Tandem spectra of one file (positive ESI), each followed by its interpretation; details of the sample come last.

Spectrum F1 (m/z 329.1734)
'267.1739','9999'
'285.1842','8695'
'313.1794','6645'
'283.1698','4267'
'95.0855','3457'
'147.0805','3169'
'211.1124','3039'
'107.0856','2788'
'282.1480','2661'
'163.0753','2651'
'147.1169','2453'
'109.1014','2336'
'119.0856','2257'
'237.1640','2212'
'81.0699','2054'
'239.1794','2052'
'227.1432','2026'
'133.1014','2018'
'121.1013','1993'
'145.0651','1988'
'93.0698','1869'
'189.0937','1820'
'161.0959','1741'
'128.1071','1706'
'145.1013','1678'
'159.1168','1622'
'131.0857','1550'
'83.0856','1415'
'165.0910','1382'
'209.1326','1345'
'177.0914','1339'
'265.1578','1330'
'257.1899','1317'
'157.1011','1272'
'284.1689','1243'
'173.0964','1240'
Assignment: The ion is C20H25O4+. RT = 3.6 min.
Fragment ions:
- m/z 285.1842 C19H25O2+
- m/z 283.1698 C19H23O2+
- m/z 267.1739 C19H23O+
- m/z 265.1578 C19H21O+
- m/z 257.1899 C18H25O+
- m/z 239.1794 C18H23+
- m/z 237.1640 C18H21+
- m/z 227.1432 C16H19O+
- m/z 211.1124 C15H15O+
- m/z 209.1326 C16H17+
- m/z 177.0914 C11H13O2+
- m/z 173.0964 C12H13O+
- m/z 165.0910 C10H13O2+
- m/z 163.0753 C10H11O2+
- m/z 161.0959 C11H13O+
- m/z 159.1168 C12H15+
- m/z 157.1011 C12H13+
- m/z 147.1169 C11H15+
- m/z 147.0805 C10H11O+
- m/z 145.1013 C11H13+
- m/z 145.0651 C10H9O+
- m/z 133.1014 C10H13+
- m/z 131.0857 C10H11+
- m/z 121.1013 C9H13+
- m/z 119.0856 C9H11+
- m/z 109.1014 C8H13+
- m/z 107.0856 C8H11+
- m/z 95.0855 C7H11+
- m/z 93.0698 C7H9+
- m/z 83.0856 C6H11+
- m/z 81.0699 C6H9+

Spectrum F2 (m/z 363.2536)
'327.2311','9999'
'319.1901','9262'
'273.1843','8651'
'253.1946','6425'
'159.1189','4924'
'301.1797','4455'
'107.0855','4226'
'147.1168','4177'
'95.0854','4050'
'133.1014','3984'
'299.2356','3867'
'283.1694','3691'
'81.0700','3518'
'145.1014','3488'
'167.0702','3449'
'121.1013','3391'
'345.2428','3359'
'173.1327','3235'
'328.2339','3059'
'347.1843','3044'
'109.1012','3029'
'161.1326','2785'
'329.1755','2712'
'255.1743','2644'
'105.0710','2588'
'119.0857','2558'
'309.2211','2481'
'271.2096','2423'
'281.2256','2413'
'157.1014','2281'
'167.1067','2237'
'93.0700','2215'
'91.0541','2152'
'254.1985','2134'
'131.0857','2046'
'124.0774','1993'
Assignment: The ion is C22H35O4+. Likely class: Steroids and steroid derivatives. RT = 3.6 min.
Fragment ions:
- m/z 345.2428 C22H33O3+
- m/z 327.2311 C22H31O2+
- m/z 319.1901 C19H27O4+
- m/z 309.2211 C22H29O+
- m/z 301.1797 C19H25O3+
- m/z 299.2356 C21H31O+
- m/z 283.1694 C19H23O2+
- m/z 281.2256 C21H29+
- m/z 273.1843 C18H25O2+
- m/z 253.1946 C19H25+
- m/z 173.1327 C13H17+
- m/z 167.1067 C10H15O2+
- m/z 167.0702 C9H11O3+
- m/z 161.1326 C12H17+
- m/z 157.1014 C12H13+
- m/z 147.1168 C11H15+
- m/z 145.1014 C11H13+
- m/z 133.1014 C10H13+
- m/z 131.0857 C10H11+
- m/z 121.1013 C9H13+
- m/z 119.0857 C9H11+
- m/z 109.1012 C8H13+
- m/z 107.0855 C8H11+
- m/z 105.0710 C8H9+
- m/z 95.0854 C7H11+
- m/z 93.0700 C7H9+
- m/z 91.0541 C7H7+
- m/z 81.0700 C6H9+

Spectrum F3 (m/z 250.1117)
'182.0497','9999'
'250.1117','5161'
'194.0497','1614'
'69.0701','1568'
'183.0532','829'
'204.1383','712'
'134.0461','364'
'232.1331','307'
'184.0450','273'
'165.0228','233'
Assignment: The ion is C11H16N5S+. RT = 3.7 min.
Fragment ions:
- m/z 250.1117 C11H16N5S+ precursor
- m/z 194.0497 C7H8N5S+
- m/z 182.0497 C6H8N5S+
- m/z 69.0701 C5H9+

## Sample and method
Source: Mus musculus
MS platform: Q-Exactive
Preparation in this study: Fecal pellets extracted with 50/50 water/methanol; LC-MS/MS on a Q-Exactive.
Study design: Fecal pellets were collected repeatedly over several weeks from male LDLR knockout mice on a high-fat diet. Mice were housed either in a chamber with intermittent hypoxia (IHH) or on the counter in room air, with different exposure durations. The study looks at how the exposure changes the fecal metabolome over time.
Run details: medium: high-fat diet; extract: 50/50 water/methanol; dose: 6 weeks; material: feces; time: collection 13; setting: On counter; cage: 8; genotype: LDLR knockout; latitude and longitude as deposited: 32.84 N, 117.26 W; treatment: room air control
Data set: Mouse Fecal Metabolites
Tags: Mouse, Fecal, Feces
